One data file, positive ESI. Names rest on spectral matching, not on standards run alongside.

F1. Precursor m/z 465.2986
Strong [> 20 %]	275.1272 [C16H19O4+ (loss of C14H22)], 325.1788 [C21H25O3+ (loss of C9H16O)], 379.2257 [C25H31O3+ (loss of C5H10O)], 397.2366 [C25H33O4+ (loss of C5H8)], 447.2878 [C30H39O3+ (loss of H2O)], 465.2981 [precursor]
Medium [5–20 %]	215.0698 [C13H11O3+], 257.1165 [C16H17O3+], 339.1945 [C22H27O3+ (loss of C8H14O)], 343.1898 [C21H27O4+ (loss of C9H14)]
Interpretation: Tentative composition C30H41O4+. Retention time: 501 s.

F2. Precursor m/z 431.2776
Strong [> 20 %]	239.0909 [C12H15O5+ (loss of C14H24)], 307.1534 [C17H23O5+ (loss of C9H16)]
Medium [5–20 %]	235.0965 [C13H15O4+ (loss of C13H24O)], 273.1474 [C17H21O3+ (loss of C9H18O2)], 289.1427 [C17H21O4+ (loss of C9H18O)], 291.1584 [C17H23O4+ (loss of C9H16O)], 363.2149 [C21H31O5+ (loss of C5H8)], 413.2635, 431.2831
Weak [≤ 5 %]	275.1275 [C16H19O4+ (loss of C10H20O)]
Interpretation: The ion is C26H39O5+. Retention time: 497 s.

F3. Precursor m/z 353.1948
Strong [> 20 %]	111.0800 [C7H11O+], 147.0801 [C10H11O+], 153.0907 [C9H13O2+], 165.0906 [C10H13O2+ (loss of C9H16O4)], 171.1011 [C9H15O3+ (loss of C10H14O3)]
Medium [5–20 %]	95.0850 [C7H11+], 109.0645 [C7H9O+], 233.0804, 335.2939, 336.2969
Interpretation: C19H29O6+; most likely C19H28O6 as [M+H]+. No structure assigned. Retention time: 480 s.

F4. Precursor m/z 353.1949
Strong [> 20 %]	111.0801 [C7H11O+], 147.0801 [C10H11O+], 153.0908 [C9H13O2+], 165.0907 [C10H13O2+ (loss of C9H16O4)], 171.1012 [C9H15O3+ (loss of C10H14O3)]
Medium [5–20 %]	93.0694 [C7H9+], 107.0851 [C8H11+], 109.0645 [C7H9O+], 125.0958 [C8H13O+], 127.0750 [C7H11O2+]
Interpretation: The ion is C19H29O6+. Retention time: 471 s.

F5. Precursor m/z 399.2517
Strong [> 20 %]	275.1273 [C16H19O4+ (loss of C9H16)]
Medium [5–20 %]	217.0857 [C13H13O3+ (loss of C12H22O)], 257.1168 [C16H17O3+ (loss of C9H18O)], 273.1480 [C17H21O3+ (loss of C8H14O)], 399.2540 [precursor]
Weak [≤ 5 %]	109.1008, 307.2992, 331.1895, 343.1899 [C21H27O4+ (loss of C4H8)], 381.2440
Interpretation: The ion is C25H35O4+. Retention time: 499 s.

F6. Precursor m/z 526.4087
Strong [> 20 %]	115.0750 [C6H11O2+], 167.1063 [C10H15O2+], 290.2684 [C16H36NO3+], 526.4089 [precursor]
Medium [5–20 %]	137.0959 [C9H13O+], 177.1271 [C12H17O+], 225.1117 [C12H17O4+], 237.1481 [C14H21O3+], 256.2630 [C16H34NO+], 281.1741 [C16H25O4+]
Interpretation: Tentative composition C30H56NO6+. Retention time: 446 s.

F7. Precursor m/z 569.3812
Strong [> 20 %]	293.1378 [C16H21O5+], 359.1842 [C21H27O5+], 377.1950 [C21H29O6+ (loss of C14H24)]
Medium [5–20 %]	275.1272 [C16H19O4+], 277.1429 [C16H21O4+], 291.1581 [C17H23O4+], 301.1427 [C18H21O4+], 341.1741 [C21H25O4+], 357.2048 [C22H29O4+], 427.2468 [C26H35O5+ (loss of C9H18O)]
Interpretation: C35H53O6+; most likely C35H52O6 as [M+H]+. No structure assigned. Retention time: 440 s.

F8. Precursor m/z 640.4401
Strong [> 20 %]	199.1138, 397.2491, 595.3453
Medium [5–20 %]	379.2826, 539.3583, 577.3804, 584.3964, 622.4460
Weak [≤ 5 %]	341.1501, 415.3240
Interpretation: No annotation. Retention time: 479 s.

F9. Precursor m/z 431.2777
Strong [> 20 %]	291.1583 [C17H23O4+ (loss of C9H16O)], 307.1532 [C17H23O5+ (loss of C9H16)]
Medium [5–20 %]	217.0856 [C13H13O3+], 235.0958 [C13H15O4+ (loss of C13H24O)], 239.0909 [C12H15O5+ (loss of C14H24)], 273.1474 [C17H21O3+ (loss of C9H18O2)], 289.1427 [C17H21O4+ (loss of C9H18O)], 363.2151 [C21H31O5+ (loss of C5H8)]
Weak [≤ 5 %]	375.1849, 413.2661 [C26H37O4+ (loss of H2O)]
Interpretation: The ion is C26H39O5+. Retention time: 513 s.

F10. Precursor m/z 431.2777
Strong [> 20 %]	307.1535 [C17H23O5+ (loss of C9H16)]
Medium [5–20 %]	187.1478 [C14H19+], 205.1584 [C14H21O+], 235.0962 [C13H15O4+ (loss of C13H24O)], 239.0912 [C12H15O5+ (loss of C14H24)], 249.1481 [C15H21O3+ (loss of C11H18O2)], 289.1430 [C17H21O4+ (loss of C9H18O)], 431.2784 [precursor]
Weak [≤ 5 %]	231.1376 [C15H19O2+], 413.2671 [C26H37O4+ (loss of H2O)]
Interpretation: C26H39O5+; most likely C26H38O5 as [M+H]+. No structure assigned. Retention time: 435 s.
Structure candidates for C26H38O5 [M+H]+, most likely first: Lupulone C, CC(C)=CCC1(CC=C(C)C)C(=O)C(C(=O)CC(C)C)=C2OC(C(C)(C)O)CC2=C1O: 23% | CC(C)=CCC1(O)C(=O)C(C(=O)CC(C)C)=C(O)C(CC=C(C)C)(CC=C(C)C)C1=O: 6% | CC(C)=CCC1(CC=C(C)C)C(=O)C(C(=O)CC(C)C)=C(O)C(C(=O)CC(C)C)=C1O: 4% | CCC(C)C(=O)C1=C2OC(C(C)(C)O)CC2=C(O)C(CC=C(C)C)(CC=C(C)C)C1=O: 4% | other: 63%

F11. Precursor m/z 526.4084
Strong [> 20 %]	195.1373 [C12H19O2+], 526.4083 [precursor]
Medium [5–20 %]	281.1738 [C16H25O4+]
Weak [≤ 5 %]	115.0749 [C6H11O2+], 139.0749, 151.1476 [C11H19+], 167.1062 [C10H15O2+], 290.2682 [C16H36NO3+], 358.2214 [C18H32NO6+ (loss of C12H24)], 478.3883 [C29H52NO4+ (loss of CH4O2)]
Interpretation: Tentative composition C30H56NO6+. Retention time: 465 s.

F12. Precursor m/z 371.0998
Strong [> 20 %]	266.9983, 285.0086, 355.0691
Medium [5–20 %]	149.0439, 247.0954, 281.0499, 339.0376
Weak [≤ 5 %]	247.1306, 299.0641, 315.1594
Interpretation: Unknown. Retention time: 491 s.

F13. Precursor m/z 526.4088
Strong [> 20 %]	195.1373 [C12H19O2+], 526.4083 [precursor]
Medium [5–20 %]	281.1738 [C16H25O4+]
Weak [≤ 5 %]	109.1006, 139.0750, 149.1319, 151.1476 [C11H19+], 167.1425, 358.2214 [C18H32NO6+ (loss of C12H24)], 478.3881 [C29H52NO4+ (loss of CH4O2)]
Interpretation: Tentative composition C30H56NO6+. Retention time: 474 s.

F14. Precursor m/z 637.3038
Strong [> 20 %]	525.1793 [C21H33O15+ (loss of C8H16)], 581.2413 [C25H41O15+ (loss of C4H8)]
Medium [5–20 %]	337.0228 [C7H13O15+], 393.0854 [C11H21O15+], 469.1164 [C17H25O15+ (loss of C12H24)], 637.3042 [precursor]
Weak [≤ 5 %]	147.1166, 239.0467
Interpretation: C29H49O15+ fits the precursor and fragments; [M+H]+ of C29H48O15. Structure not assigned. Retention time: 499 s.

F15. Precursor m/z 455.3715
Strong [> 20 %]	363.3246 [C24H43O2+ (loss of C3H8O3)], 381.3352 [C24H45O3+ (loss of C3H6O2)], 455.3723 [precursor]
Medium [5–20 %]	95.0849 [C7H11+], 109.1007 [C8H13+], 135.1164 [C10H15+], 335.3298 [C23H43O+ (loss of C4H8O4)], 345.3141 [C24H41O+ (loss of C3H10O4)], 399.3455 [C24H47O4+ (loss of C3H4O)], 437.3624 [C27H49O4+ (loss of H2O)]
Interpretation: Tentative composition C27H51O5+. Retention time: 492 s.

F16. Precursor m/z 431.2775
Strong [> 20 %]	187.1476 [C14H19+], 249.1479 [C15H21O3+ (loss of C11H18O2)], 307.1533 [C17H23O5+ (loss of C9H16)]
Medium [5–20 %]	205.1583 [C14H21O+], 219.1372 [C14H19O2+], 231.1375 [C15H19O2+], 235.0960 [C13H15O4+ (loss of C13H24O)], 239.0910 [C12H15O5+ (loss of C14H24)], 303.2313 [C20H31O2+ (loss of C6H8O3)], 431.2772 [precursor]
Interpretation: The ion is C26H39O5+. Retention time: 445 s.

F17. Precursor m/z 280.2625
Strong [> 20 %]	245.2258 [C18H29+ (loss of H2O + NH3)], 263.2362 [C18H31O+ (loss of NH3)], 280.2626 [precursor]
Medium [5–20 %]	95.0850 [C7H11+ (loss of C11H23NO)], 109.1007 [C8H13+ (loss of C10H21NO)], 123.1164 [C9H15+ (loss of C9H19NO)], 128.1066 [C7H14NO+ (loss of C11H20)], 149.1321 [C11H17+ (loss of C7H17NO)], 165.1634 [C12H21+ (loss of C6H13NO)], 179.1791 [C13H23+ (loss of C5H11NO)]
Interpretation: The ion is C18H34NO+. Retention time: 514 s.

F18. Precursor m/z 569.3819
Strong [> 20 %]	195.1376 [C12H19O2+], 293.1376 [C16H21O5+]
Medium [5–20 %]	135.1166 [C10H15+], 221.0803 [C12H13O4+], 275.1269 [C16H19O4+], 277.1425 [C16H21O4+], 359.1828 [C21H27O5+], 377.1944 [C21H29O6+ (loss of C14H24)], 415.2464 [C25H35O5+ (loss of C10H18O)], 483.3086 [C30H43O5+ (loss of C5H10O)]
Interpretation: C35H53O6+; most likely C35H52O6 as [M+H]+. No structure assigned. Retention time: 488 s.

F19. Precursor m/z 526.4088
Strong [> 20 %]	115.0749 [C6H11O2+], 167.1062 [C10H15O2+], 177.1270 [C12H17O+], 290.2682 [C16H36NO3+], 526.4086 [precursor]
Medium [5–20 %]	137.0958 [C9H13O+], 219.1374 [C14H19O2+], 237.1481 [C14H21O3+], 242.2473 [C15H32NO+], 256.2629 [C16H34NO+]
Interpretation: Tentative composition C30H56NO6+. Retention time: 455 s.

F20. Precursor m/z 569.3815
Strong [> 20 %]	277.1425 [C16H21O4+], 293.1376 [C16H21O5+], 357.2050 [C22H29O4+], 359.1841 [C21H27O5+], 377.1945 [C21H29O6+ (loss of C14H24)], 427.2465 [C26H35O5+ (loss of C9H18O)]
Medium [5–20 %]	135.1164 [C10H15+], 275.1270 [C16H19O4+], 341.1736 [C21H25O4+], 409.2365 [C26H33O4+ (loss of C9H20O2)]
Interpretation: C35H53O6+; most likely C35H52O6 as [M+H]+. No structure assigned. Retention time: 449 s.

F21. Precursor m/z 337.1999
Strong [> 20 %]	149.0956 [C10H13O+ (loss of C9H16O4)], 153.0906 [C9H13O2+ (loss of C10H16O3)]
Medium [5–20 %]	99.0435 [C5H7O2+], 107.0849 [C8H11+], 109.0643 [C7H9O+], 111.0800 [C7H11O+], 125.0957 [C8H13O+], 127.0749 [C7H11O2+], 133.1008 [C10H13+], 171.1009 [C9H15O3+ (loss of C10H14O2)]
Interpretation: Level 4: C19H29O5+. Retention time: 458 s.

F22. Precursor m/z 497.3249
Strong [> 20 %]	239.0907 [C12H15O5+], 289.1422 [C17H21O4+], 291.1580 [C17H23O4+], 307.1529 [C17H23O5+ (loss of C14H22)], 355.1897 [C22H27O4+ (loss of C9H18O)], 373.1993 [C22H29O5+ (loss of C9H16)], 423.2519 [C27H35O4+ (loss of C4H10O)], 461.3045 [C31H41O3+ (loss of 2 H2O)], 479.3142 [C31H43O4+ (loss of H2O)], 497.3256 [precursor]
Interpretation: The ion is C31H45O5+. Retention time: 497 s.

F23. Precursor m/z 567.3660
Strong [> 20 %]	293.1376 [C16H21O5+], 295.1165 [C15H19O6+], 355.1901 [C22H27O4+], 357.1697 [C21H25O5+], 375.1794 [C21H27O6+ (loss of C14H24)], 413.2309 [C25H33O5+ (loss of C10H18O)], 443.2420 [C26H35O6+ (loss of C9H16)], 481.2939 [C30H41O5+ (loss of C5H10O)], 499.3047 [C30H43O6+ (loss of C5H8)], 567.3673 [precursor]
Interpretation: The ion is C35H51O6+. Retention time: 434 s.

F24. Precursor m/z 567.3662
Strong [> 20 %]	277.1429 [C16H21O4+], 293.1380 [C16H21O5+], 357.1698 [C21H25O5+], 373.2000 [C22H29O5+ (loss of C13H22O)], 375.1795 [C21H27O6+ (loss of C14H24)], 425.2310 [C26H33O5+ (loss of C9H18O)], 443.2421 [C26H35O6+ (loss of C9H16)], 481.2942 [C30H41O5+ (loss of C5H10O)], 499.3042 [C30H43O6+ (loss of C5H8)], 567.3674 [precursor]
Interpretation: The ion is C35H51O6+. Retention time: 453 s.

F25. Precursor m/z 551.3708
Strong [> 20 %]	277.1425 [C16H21O4+], 341.1735 [C21H25O4+], 359.1839 [C21H27O5+ (loss of C14H24)]
Medium [5–20 %]	221.0802 [C12H13O4+], 283.1320 [C18H19O3+], 301.1424 [C18H21O4+], 339.1940 [C22H27O3+], 357.2049 [C22H29O4+ (loss of C13H22O)], 409.2359 [C26H33O4+ (loss of C9H18O)], 483.3085 [C30H43O5+ (loss of C5H8)]
Interpretation: Tentative composition C35H51O5+. Retention time: 463 s.

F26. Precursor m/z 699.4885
Strong [> 20 %]	210.1482 [C12H20NO2+], 228.1586 [C12H22NO3+], 555.3625 [C29H51N2O8+ (loss of C7H16N2O)]
Medium [5–20 %]	100.1115 [C6H14N+], 200.1641 [C11H22NO2+], 328.2108 [C17H30NO5+], 428.2630 [C22H38NO7+], 455.3100 [C24H43N2O6+]
Weak [≤ 5 %]	182.1529 [C11H20NO+], 682.4631 [C36H64N3O9+ (loss of NH3)]
Interpretation: Level 2: Enniatin A | C36H63N3O9 | [M+NH4]+ | CC(C)C1OC(=O)C(C(C)CC)N(C)C(=O)C(C(C)C)OC(=O)C(C(C)CC)N(C)C(=O)C(C(C)C)OC(=O)C(C(C)CC)N(C)C1=O No standard was run, so an isomer is possible. Compound class: Peptidomimetics. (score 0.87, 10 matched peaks). Retention time: 432 s.

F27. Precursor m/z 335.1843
Strong [> 20 %]	99.0436 [C5H7O2+], 111.0801 [C7H11O+], 147.0801 [C10H11O+ (loss of C9H16O4)], 153.0907 [C9H13O2+ (loss of C10H14O3)], 171.1012 [C9H15O3+ (loss of C10H12O2)], 335.1846 [precursor]
Medium [5–20 %]	109.0645 [C7H9O+], 129.0544 [C6H9O3+], 165.0907 [C10H13O2+ (loss of C9H14O3)]
Weak [≤ 5 %]	93.0694 [C7H9+]
Interpretation: Tentative composition C19H27O5+. Retention time: 433 s.

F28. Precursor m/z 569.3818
Strong [> 20 %]	277.1426 [C16H21O4+], 377.1950 [C21H29O6+ (loss of C14H24)]
Medium [5–20 %]	219.1012 [C13H15O3+], 221.0804 [C12H13O4+], 275.1272 [C16H19O4+], 283.1321 [C18H19O3+], 301.1426 [C18H21O4+], 329.1740 [C20H25O4+], 341.1738 [C21H25O4+], 359.1841 [C21H27O5+]
Interpretation: C35H53O6+; most likely C35H52O6 as [M+H]+. No structure assigned. Retention time: 496 s.

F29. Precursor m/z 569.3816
Strong [> 20 %]	377.1948 [C21H29O6+ (loss of C14H24)]
Medium [5–20 %]	219.1011 [C13H15O3+], 221.0802 [C12H13O4+], 275.1269 [C16H19O4+], 277.1426 [C16H21O4+], 283.1324 [C18H19O3+], 293.1376 [C16H21O5+], 301.1425 [C18H21O4+], 341.1737 [C21H25O4+], 359.1841 [C21H27O5+]
Interpretation: C35H53O6+; most likely C35H52O6 as [M+H]+. No structure assigned. Retention time: 507 s.

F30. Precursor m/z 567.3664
Strong [> 20 %]	221.0804 [C12H13O4+], 277.1429 [C16H21O4+], 293.1377 [C16H21O5+], 327.1584 [C20H23O4+], 357.1692 [C21H25O5+], 375.1794 [C21H27O6+ (loss of C14H24)], 425.2314 [C26H33O5+ (loss of C9H18O)], 443.2420 [C26H35O6+ (loss of C9H16)], 499.3040 [C30H43O6+ (loss of C5H8)]
Medium [5–20 %]	567.3649 [precursor]
Interpretation: The ion is C35H51O6+. Retention time: 477 s.

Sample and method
Source given for the study: soil microbial community
Mass spectrometer: LTQ Orbitrap Velos Pro
Treatment: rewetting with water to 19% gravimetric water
Material: arid grassland soil
Time: 20 min after wet-up
Method: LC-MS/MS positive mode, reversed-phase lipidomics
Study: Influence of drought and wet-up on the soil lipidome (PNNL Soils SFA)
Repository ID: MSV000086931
